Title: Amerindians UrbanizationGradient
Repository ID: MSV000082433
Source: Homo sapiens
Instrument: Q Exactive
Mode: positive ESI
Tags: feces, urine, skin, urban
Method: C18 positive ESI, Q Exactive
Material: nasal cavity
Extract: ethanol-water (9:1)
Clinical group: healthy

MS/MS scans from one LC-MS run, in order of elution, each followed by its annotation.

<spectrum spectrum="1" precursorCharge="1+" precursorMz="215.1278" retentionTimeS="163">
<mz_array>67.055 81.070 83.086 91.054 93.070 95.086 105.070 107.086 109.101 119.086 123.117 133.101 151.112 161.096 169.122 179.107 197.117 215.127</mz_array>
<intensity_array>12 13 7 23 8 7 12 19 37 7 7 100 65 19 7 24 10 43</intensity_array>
<assignment>"C5H7+ loss of C6H12O4" "C6H9+ loss of C5H10O4" "C6H11+ loss of C5H8O4" "C7H7+ loss of C4H12O4" "C7H9+ loss of C4H10O4" "C7H11+ loss of C4H8O4" "C8H9+ loss of C3H10O4" "C8H11+ loss of C3H8O4" "C8H13+ loss of C3H6O4" "C9H11+ loss of C2H8O4" "C9H15+ loss of C2H4O4" "" "C10H15O+ loss of CH2O2 + H2O" "C11H13O+ loss of 3 H2O" "C10H17O2+ loss of CH2O2" "C11H15O2+ loss of 2 H2O" "C11H17O3+ loss of H2O" "C11H19O4+ precursor"</assignment>
</spectrum>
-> The ion is C11H19O4+. (p = 1.00)

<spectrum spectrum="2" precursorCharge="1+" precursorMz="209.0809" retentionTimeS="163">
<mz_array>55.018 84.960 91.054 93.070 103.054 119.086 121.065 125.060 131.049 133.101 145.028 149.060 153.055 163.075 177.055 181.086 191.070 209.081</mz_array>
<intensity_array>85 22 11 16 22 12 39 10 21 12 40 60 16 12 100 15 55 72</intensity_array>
<assignment>"C3H3O+ loss of C8H10O3" "" "C7H7+ loss of C4H6O4" "C7H9+ loss of C4H4O4" "C8H7+ loss of C3H6O4" "" "C8H9O+ loss of C3H4O3" "" "C9H7O+ loss of C2H6O3" "" "C9H5O2+ loss of C2H8O2" "C9H9O2+ loss of C2H4O2" "C8H9O3+ loss of C3H4O" "" "C10H9O3+ loss of CH4O" "" "C11H11O3+ loss of H2O" "C11H13O4+ precursor"</assignment>
</spectrum>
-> Level 3: C11H12O4 | [M+H]+ | Sinapaldehyde or isomer | COc1cc(C=CC=O)cc(OC)c1O

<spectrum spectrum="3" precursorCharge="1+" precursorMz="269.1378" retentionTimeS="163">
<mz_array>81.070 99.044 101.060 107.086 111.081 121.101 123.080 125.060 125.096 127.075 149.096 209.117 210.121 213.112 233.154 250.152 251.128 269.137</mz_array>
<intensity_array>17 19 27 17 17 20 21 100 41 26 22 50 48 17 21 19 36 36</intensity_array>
<assignment>"C6H9+ loss of C8H12O5" "C5H7O2+ loss of C9H14O3" "C5H9O2+ loss of C9H12O3" "C8H11+ loss of C6H10O5" "C7H11O+ loss of C7H10O4" "" "" "C7H9O2+ loss of C7H12O3" "" "C7H11O2+ loss of C7H10O3" "C10H13O+ loss of C4H8O4" "C12H17O3+ loss of C2H4O2" "" "C11H17O4+ loss of C3H4O" "" "" "C14H19O4+ loss of H2O" "C14H21O5+ precursor"</assignment>
</spectrum>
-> The ion is C14H21O5+. Another ion of the same compound would help confirm this. (p = 0.98)

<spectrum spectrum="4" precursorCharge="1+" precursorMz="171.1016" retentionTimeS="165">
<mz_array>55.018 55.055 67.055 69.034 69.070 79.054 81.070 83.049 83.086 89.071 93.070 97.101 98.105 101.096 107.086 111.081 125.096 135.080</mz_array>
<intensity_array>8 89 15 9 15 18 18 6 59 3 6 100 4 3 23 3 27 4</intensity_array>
<assignment>"C3H3O+ loss of C6H12O2" "C4H7+ loss of C5H8O3" "C5H7+ loss of C4H8O3" "C4H5O+ loss of C5H10O2" "C5H9+ loss of C4H6O3" "C6H7+ loss of C3H8O3" "C6H9+ loss of C3H6O3" "C5H7O+ loss of C4H8O2" "C6H11+ loss of C3H4O3" "" "C7H9+ loss of C2H6O3" "C7H13+ loss of C2H2O3" "" "" "C8H11+ loss of CH2O2 + H2O" "" "" ""</assignment>
</spectrum>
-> The ion is C9H15O3+. (p = 1.00)

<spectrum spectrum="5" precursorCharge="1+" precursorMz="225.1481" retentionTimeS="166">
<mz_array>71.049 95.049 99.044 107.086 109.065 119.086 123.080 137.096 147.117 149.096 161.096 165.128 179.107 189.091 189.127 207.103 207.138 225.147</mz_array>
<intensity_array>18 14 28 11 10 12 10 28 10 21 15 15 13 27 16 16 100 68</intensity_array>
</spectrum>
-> Unknown.
